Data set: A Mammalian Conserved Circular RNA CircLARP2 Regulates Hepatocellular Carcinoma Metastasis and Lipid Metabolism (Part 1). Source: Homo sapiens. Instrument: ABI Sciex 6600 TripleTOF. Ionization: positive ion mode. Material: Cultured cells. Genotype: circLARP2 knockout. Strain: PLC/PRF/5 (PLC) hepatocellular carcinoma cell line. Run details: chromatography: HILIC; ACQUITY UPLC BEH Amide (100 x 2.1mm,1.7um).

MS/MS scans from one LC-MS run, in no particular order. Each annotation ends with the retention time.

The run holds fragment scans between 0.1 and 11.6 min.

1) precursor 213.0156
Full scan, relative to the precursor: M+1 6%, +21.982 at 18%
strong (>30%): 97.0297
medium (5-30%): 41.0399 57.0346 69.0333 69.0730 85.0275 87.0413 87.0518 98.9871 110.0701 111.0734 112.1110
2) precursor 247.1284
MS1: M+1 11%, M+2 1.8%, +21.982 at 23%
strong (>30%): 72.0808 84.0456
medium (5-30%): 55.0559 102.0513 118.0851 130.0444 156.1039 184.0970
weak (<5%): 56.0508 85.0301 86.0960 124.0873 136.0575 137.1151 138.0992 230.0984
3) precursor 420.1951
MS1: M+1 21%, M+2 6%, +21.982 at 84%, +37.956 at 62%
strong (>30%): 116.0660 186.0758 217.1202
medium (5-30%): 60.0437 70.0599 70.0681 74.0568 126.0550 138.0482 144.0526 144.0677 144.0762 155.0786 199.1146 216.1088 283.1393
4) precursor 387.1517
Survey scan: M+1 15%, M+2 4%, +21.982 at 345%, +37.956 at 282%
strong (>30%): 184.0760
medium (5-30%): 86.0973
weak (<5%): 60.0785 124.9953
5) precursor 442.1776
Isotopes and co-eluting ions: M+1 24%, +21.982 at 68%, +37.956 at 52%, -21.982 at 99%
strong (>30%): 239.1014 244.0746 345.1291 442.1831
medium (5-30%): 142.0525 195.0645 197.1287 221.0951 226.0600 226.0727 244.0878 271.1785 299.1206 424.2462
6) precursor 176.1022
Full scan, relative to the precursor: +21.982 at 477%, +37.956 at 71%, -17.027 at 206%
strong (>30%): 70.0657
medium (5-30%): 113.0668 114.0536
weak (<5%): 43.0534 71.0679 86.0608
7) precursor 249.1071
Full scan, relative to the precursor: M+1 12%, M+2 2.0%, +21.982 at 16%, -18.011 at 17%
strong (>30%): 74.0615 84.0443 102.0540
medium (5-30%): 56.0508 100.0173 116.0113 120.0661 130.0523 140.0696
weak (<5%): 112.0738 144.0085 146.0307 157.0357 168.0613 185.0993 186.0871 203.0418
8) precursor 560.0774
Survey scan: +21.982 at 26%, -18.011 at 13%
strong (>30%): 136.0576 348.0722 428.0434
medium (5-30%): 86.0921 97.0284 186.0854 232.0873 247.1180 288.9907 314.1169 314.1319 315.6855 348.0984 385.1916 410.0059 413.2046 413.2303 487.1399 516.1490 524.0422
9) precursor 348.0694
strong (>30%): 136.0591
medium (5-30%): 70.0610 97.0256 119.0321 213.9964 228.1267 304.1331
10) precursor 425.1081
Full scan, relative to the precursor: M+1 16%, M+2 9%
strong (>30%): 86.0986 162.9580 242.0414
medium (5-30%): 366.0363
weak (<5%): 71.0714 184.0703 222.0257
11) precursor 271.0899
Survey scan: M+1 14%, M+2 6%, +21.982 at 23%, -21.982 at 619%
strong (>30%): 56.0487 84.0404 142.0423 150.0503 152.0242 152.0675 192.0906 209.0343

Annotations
1 (213.0156): Composition C5H10O7P+; not identified further. Observed at 7.2 min.
Ranked candidates for C5H11O8P [M+H-H2O]+: 30% Ribulose 5-phosphate, O=C(CO)C(O)C(O)COP(=O)(O)O; 25% Ribose 5-phosphate, O=P(O)(O)OCC1OC(O)C(O)C1O; 45% not listed
2 (247.1284): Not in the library, but it fragments like gamma-Glutamylleucine (CC(C)CC(N=C(O)CCC(N)C(=O)O)C(=O)O) offset by -14.0157 = -CH2. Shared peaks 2, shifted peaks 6. That gives C10H18N2O5 ([M+H]+). Likely change: one CH2 fewer (demethylated form or lower homolog). The scaffold is a hypothesis. Observed at 6.4 min.
3 (420.1951): Fragments: 186.0758 C8H12NO4+, 126.0550 C6H8NO2+. Ion C17H30N3O9+, likely [M+H]+ of C17H29N3O9; structure open. Class: Organooxygen compounds. Estimated probability 0.93. Observed at 6.6 min.
Ranked candidates for C17H29N3O9 [M+H]+: 20% CC(=O)NC1C(OC(C)C(N)C(=O)N2CCCC2C(=O)O)OC(CO)C(O)C1O (in silico); 80% not listed
4 (387.1517): Composition C13H28N2O9P+; not identified further. Observed at 6.8 min.
Ranked candidates for C13H27N2O9P [M+H]+: 11% CC(=O)NC1C(OP(=O)([O-])OCC[N+](C)(C)C)OC(CO)C(O)C1O (in silico); 89% not listed
5 (442.1776): Ion C17H29N3NaO9+, likely [M+Na]+ of C17H29N3O9; structure open. Class: Organooxygen compounds. This ion alone may not settle the call. Observed at 6.6 min.
6 (176.1022): Fragments: 114.0536 C5H8NO2+, 86.0608 C4H8NO+, 70.0657 C4H8N+. Level 2: Citrulline | C6H13N3O3 | [M+H]+ | C(N)(=O)NCCCC(N)C(=O)O. Belongs to Carboxylic acids and derivatives. Observed at 6.4 min.
7 (249.1071): Assigned ions: 102.0540 C4H8NO2+, 84.0443 C4H6NO+, 74.0615 C3H8NO+, 56.0508 C3H6N+. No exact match. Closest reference: Gamma-Glutamylalanine, CC(NC(=O)CCC(N)C(=O)O)C(=O)O ([M+H]+ 219.0975), shifted by +30.0106 (+CH2O). 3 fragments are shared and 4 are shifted. Formula C9H16N2O6, [M+H]+. The link is tentative. Observed at 7.0 min.
8 (560.0774): [M+H]+ of C15H23N5O14P2: Adenosine 5'-diphosphoribose, Nc1ncnc2c1ncn2C1OC(COP(=O)(O)OP(=O)(O)OCC(O)C(O)C(O)C=O)C(O)C1O, or an isomer much like it. Class: Purine nucleotides. Observed at 7.2 min.
Ranked candidates for C15H23N5O14P2 [M+H]+: 13% Adenosine 5'-diphosphoribose, Nc1ncnc2c1ncn2C1OC(COP(=O)(O)OP(=O)(O)OCC2OC(O)C(O)C2O)C(O)C1O; 87% not listed
9 (348.0694): [M+H]+ of C10H14N5O7P: adenosine 5'-monophosphate, Nc1ncnc2c1ncn2C1OC(COP(=O)(O)O)C(O)C1O, or an isomer much like it. Class: Purine nucleotides. Estimated probability 0.93. Observed at 6.8 min.
Ranked candidates for C10H14N5O7P [M+H]+: 38% adenosine 5'-monophosphate, Nc1ncnc2c1ncn2C1OC(COP(=O)(O)O)C(O)C1O; 4% 2'-Adenylic acid, Nc1ncnc2c1ncn2C1OC(CO)C(O)C1OP(=O)(O)O; 3% 3'-AMP, Nc1ncnc2c1ncn2C1OC(CO)C(OP(=O)(O)O)C1O; 55% not listed
10 (425.1081): Composition C13H27KN2O9P+; not identified further. This ion alone may not settle the call. Observed at 6.8 min.
11 (271.0899): Ion C9H16N2NaO6+, likely [M+Na]+ of C9H16N2O6; structure open. Class: Carboxylic acids and derivatives. This ion alone may not settle the call. Estimated probability 0.93. Observed at 7.0 min.
